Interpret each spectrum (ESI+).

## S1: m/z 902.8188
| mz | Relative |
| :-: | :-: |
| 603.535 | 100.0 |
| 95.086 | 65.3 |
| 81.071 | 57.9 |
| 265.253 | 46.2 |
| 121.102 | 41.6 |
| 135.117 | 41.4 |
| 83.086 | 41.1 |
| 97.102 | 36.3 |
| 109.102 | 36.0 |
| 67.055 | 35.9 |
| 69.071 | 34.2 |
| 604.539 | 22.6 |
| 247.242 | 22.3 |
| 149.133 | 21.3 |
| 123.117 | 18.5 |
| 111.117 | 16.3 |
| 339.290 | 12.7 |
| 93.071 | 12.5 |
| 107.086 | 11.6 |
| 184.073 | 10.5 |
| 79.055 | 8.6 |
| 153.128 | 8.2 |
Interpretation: Lipid: TG 54:3 (C57H104O6, [M+NH4]+). Retention time: 43.9 min.
Assigned peaks: 67.055 C5H7+; 69.071 C5H9+; 79.055 C6H7+; 81.071 C6H9+; 83.086 C6H11+; 93.071 C7H9+; 95.086 C7H11+; 97.102 C7H13+; 107.086 C8H11+; 109.102 C8H13+; 111.117 C8H15+; 121.102 C9H13+; 123.117 C9H15+; 153.128 C10H17O+; 247.242 C18H31+; 265.253 C18H33O+; 339.290 C21H39O3+; 603.535 C39H71O4+

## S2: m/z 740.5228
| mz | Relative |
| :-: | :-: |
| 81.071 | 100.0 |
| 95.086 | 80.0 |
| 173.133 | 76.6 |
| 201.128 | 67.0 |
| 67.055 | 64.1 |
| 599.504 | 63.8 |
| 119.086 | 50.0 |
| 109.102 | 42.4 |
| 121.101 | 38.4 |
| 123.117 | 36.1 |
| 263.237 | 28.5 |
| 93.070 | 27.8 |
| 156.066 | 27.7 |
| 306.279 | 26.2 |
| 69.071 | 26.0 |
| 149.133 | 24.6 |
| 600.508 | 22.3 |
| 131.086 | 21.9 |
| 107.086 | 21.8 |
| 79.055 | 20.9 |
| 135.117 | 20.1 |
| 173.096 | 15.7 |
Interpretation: Formula only (level 4): ion C41H75NO8P+; adduct uncertain. Retention time: 44.0 min.
Assigned peaks: 67.055 C5H7+; 69.071 C5H9+; 79.055 C6H7+; 81.071 C6H9+; 93.070 C7H9+; 95.086 C7H11+; 107.086 C8H11+; 109.102 C8H13+; 119.086 C9H11+; 121.101 C9H13+; 123.117 C9H15+; 131.086 C10H11+; 156.066 C7H10NO3+; 173.096 C12H13O+; 201.128 C14H17O+; 306.279 C20H36NO+; 599.504 C39H67O4+ (C2H8NO4P lost)

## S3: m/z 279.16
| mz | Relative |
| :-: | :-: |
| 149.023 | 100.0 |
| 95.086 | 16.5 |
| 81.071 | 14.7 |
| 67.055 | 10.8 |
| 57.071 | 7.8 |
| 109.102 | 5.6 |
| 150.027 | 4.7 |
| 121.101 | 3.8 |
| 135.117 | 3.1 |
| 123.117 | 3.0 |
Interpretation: Tentative: Dibutyl phthalate (C16H22O4, [M+H]+), CCCCOC(=O)c1ccccc1C(=O)OCCCC, or a close isomer. Retention time: 44.1 min.
Assigned peaks: 57.071 C4H9+; 67.055 C5H7+; 81.071 C6H9+ (C10H14O4 lost); 95.086 C7H11+ (C9H12O4 lost); 109.102 C8H13+ (C8H10O4 lost); 121.101 C9H13+ (C7H10O4 lost); 123.117 C9H15+ (C7H8O4 lost); 149.023 C8H5O3+ (C8H18O lost)

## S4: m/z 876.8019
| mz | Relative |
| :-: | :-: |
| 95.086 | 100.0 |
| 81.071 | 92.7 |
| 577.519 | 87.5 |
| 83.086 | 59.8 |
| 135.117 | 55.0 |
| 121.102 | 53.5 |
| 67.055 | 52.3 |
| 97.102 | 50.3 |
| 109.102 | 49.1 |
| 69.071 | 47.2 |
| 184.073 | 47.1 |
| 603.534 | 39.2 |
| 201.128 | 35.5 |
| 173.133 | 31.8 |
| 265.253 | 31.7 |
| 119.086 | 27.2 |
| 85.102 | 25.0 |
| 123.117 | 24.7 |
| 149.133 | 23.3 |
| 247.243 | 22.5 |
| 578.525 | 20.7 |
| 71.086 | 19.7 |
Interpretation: Level 3: TG 52:2 | C55H102O6 | [M+NH4]+. Retention time: 44.1 min.
Assigned peaks: 67.055 C5H7+; 69.071 C5H9+; 71.086 C5H11+; 81.071 C6H9+; 83.086 C6H11+; 85.102 C6H13+; 95.086 C7H11+; 97.102 C7H13+; 109.102 C8H13+; 119.086 C9H11+; 121.102 C9H13+; 123.117 C9H15+; 201.128 C14H17O+; 247.243 C18H31+; 265.253 C18H33O+; 577.519 C37H69O4+

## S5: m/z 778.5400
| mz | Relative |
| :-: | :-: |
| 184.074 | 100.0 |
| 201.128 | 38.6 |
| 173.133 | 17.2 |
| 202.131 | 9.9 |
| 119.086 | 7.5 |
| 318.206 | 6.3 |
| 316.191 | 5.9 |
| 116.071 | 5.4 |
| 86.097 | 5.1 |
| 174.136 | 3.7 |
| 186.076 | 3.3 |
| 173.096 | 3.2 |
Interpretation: Lipid: PC 36:6 (C44H76NO8P, [M+H]+). Only the total of carbons and double bonds is known. Retention time: 44.2 min.
Assigned peaks: 86.097 C5H12N+; 116.071 C5H10NO2+; 119.086 C9H11+; 184.074 C5H15NO4P+; 201.128 C14H17O+; 318.206 C19H28NO3+

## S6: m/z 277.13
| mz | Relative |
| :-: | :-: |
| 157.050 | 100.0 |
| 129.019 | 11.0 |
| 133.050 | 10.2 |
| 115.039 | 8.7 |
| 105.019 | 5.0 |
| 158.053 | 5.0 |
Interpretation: [M+H]+ of Triethyl citrate (C12H20O7); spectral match. CCOC(=O)CC(O)(CC(=O)OCC)C(=O)OCC. Retention time: 44.2 min.
Assigned peaks: 105.019 C3H5O4+ (C9H16O3 lost); 115.039 C5H7O3+ (C7H14O4 lost); 129.019 C5H5O4+ (C7H16O3 lost); 133.050 C5H9O4+ (C7H12O3 lost); 157.050 C7H9O4+ (C5H12O3 lost)

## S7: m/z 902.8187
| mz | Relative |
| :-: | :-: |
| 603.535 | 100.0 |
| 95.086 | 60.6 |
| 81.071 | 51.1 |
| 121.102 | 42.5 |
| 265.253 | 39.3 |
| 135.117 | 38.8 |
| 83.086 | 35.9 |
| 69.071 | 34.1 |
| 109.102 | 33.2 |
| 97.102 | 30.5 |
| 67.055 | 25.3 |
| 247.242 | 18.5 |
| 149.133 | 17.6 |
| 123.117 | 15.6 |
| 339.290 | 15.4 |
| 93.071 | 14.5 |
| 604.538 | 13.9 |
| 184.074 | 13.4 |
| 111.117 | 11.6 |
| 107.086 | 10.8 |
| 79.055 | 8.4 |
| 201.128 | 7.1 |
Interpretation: Lipid: TG 54:3 (C57H104O6, [M+NH4]+). Retention time: 44.3 min.
Assigned peaks: 67.055 C5H7+; 69.071 C5H9+; 79.055 C6H7+; 81.071 C6H9+; 83.086 C6H11+; 93.071 C7H9+; 95.086 C7H11+; 97.102 C7H13+; 107.086 C8H11+; 109.102 C8H13+; 111.117 C8H15+; 121.102 C9H13+; 123.117 C9H15+; 201.128 C14H17O+; 247.242 C18H31+; 265.253 C18H33O+; 339.290 C21H39O3+; 603.535 C39H71O4+

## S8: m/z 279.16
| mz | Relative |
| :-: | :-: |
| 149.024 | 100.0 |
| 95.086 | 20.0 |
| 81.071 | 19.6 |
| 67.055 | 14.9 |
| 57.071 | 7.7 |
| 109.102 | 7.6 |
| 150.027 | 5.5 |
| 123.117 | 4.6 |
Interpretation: Level 3: C16H22O4 | [M+H]+ | Dibutyl phthalate or isomer | c1(C(=O)OCCCC)ccccc1C(=O)OCCCC. Retention time: 44.5 min.
Assigned peaks: 67.055 C5H7+; 81.071 C6H9+ (C10H14O4 lost); 95.086 C7H11+ (C9H12O4 lost); 109.102 C8H13+ (C8H10O4 lost); 123.117 C9H15+ (C7H8O4 lost); 149.024 C8H5O3+ (C8H18O lost)

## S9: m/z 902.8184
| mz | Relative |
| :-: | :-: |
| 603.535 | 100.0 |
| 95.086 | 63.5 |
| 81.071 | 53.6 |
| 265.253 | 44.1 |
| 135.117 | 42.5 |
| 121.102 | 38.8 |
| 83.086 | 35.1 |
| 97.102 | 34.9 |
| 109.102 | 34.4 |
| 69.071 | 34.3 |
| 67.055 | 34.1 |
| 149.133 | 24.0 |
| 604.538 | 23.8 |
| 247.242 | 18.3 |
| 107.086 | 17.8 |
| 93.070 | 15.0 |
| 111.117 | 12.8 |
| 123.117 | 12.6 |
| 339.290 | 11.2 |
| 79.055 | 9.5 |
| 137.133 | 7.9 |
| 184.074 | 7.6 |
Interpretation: [M+NH4]+ of TG 54:3, C57H104O6 (rule-based lipid annotation). Retention time: 44.6 min.
Assigned peaks: 67.055 C5H7+; 69.071 C5H9+; 79.055 C6H7+; 81.071 C6H9+; 83.086 C6H11+; 93.070 C7H9+; 95.086 C7H11+; 97.102 C7H13+; 107.086 C8H11+; 109.102 C8H13+; 111.117 C8H15+; 121.102 C9H13+; 123.117 C9H15+; 137.133 C10H17+; 247.242 C18H31+; 265.253 C18H33O+; 339.290 C21H39O3+; 603.535 C39H71O4+

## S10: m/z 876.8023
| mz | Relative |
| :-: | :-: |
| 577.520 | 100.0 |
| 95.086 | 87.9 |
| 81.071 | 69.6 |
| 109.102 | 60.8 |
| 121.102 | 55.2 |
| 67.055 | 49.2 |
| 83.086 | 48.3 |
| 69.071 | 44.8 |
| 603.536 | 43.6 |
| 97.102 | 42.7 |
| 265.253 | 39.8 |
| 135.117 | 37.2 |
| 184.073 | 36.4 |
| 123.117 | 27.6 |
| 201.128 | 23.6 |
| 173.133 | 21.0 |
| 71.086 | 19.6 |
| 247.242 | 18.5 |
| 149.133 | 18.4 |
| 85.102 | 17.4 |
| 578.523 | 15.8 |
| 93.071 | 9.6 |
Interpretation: Level 3: TG 52:2 | C55H102O6 | [M+NH4]+. Only the total of carbons and double bonds is known. Retention time: 44.8 min.
Assigned peaks: 67.055 C5H7+; 69.071 C5H9+; 71.086 C5H11+; 81.071 C6H9+; 83.086 C6H11+; 85.102 C6H13+; 93.071 C7H9+; 95.086 C7H11+; 97.102 C7H13+; 109.102 C8H13+; 121.102 C9H13+; 123.117 C9H15+; 201.128 C14H17O+; 247.242 C18H31+; 265.253 C18H33O+; 577.520 C37H69O4+; 603.536 C39H71O4+

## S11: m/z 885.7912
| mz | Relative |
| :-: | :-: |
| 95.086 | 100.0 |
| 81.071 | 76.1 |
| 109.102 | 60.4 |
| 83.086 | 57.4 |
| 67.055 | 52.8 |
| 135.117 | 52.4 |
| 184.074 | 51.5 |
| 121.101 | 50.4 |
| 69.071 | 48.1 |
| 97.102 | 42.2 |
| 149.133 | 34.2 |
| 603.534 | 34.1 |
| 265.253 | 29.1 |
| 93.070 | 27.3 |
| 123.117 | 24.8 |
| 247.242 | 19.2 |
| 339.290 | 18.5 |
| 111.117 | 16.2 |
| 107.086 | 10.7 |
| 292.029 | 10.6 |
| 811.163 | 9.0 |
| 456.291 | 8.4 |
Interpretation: Tentative: TG 54:3 (C57H104O6, [M+H]+). Sum composition; the individual chains are not resolved. Retention time: 44.9 min.
Assigned peaks: 67.055 C5H7+; 69.071 C5H9+; 81.071 C6H9+; 83.086 C6H11+; 95.086 C7H11+; 97.102 C7H13+; 109.102 C8H13+; 111.117 C8H15+; 121.101 C9H13+; 123.117 C9H15+; 247.242 C18H31+; 265.253 C18H33O+

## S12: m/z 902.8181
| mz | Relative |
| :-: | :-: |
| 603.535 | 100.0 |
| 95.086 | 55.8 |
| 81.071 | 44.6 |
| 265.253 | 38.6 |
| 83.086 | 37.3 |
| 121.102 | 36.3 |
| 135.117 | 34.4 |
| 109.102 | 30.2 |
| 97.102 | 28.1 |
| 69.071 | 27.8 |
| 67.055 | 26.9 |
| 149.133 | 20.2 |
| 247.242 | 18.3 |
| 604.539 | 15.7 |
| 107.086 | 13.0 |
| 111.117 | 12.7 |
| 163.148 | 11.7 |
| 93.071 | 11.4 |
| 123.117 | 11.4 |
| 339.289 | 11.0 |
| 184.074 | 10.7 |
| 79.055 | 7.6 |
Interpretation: Lipid: TG 54:3 (C57H104O6, [M+NH4]+). Retention time: 44.9 min.
Assigned peaks: 67.055 C5H7+; 69.071 C5H9+; 79.055 C6H7+; 81.071 C6H9+; 83.086 C6H11+; 93.071 C7H9+; 95.086 C7H11+; 97.102 C7H13+; 107.086 C8H11+; 109.102 C8H13+; 111.117 C8H15+; 121.102 C9H13+; 123.117 C9H15+; 163.148 C12H19+; 247.242 C18H31+; 265.253 C18H33O+; 339.289 C21H39O3+; 603.535 C39H71O4+

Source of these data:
Organism or sample type: Aspergillus aculeatus
Mass spectrometer: Q Exactive
Project: FAC-MS A terreus
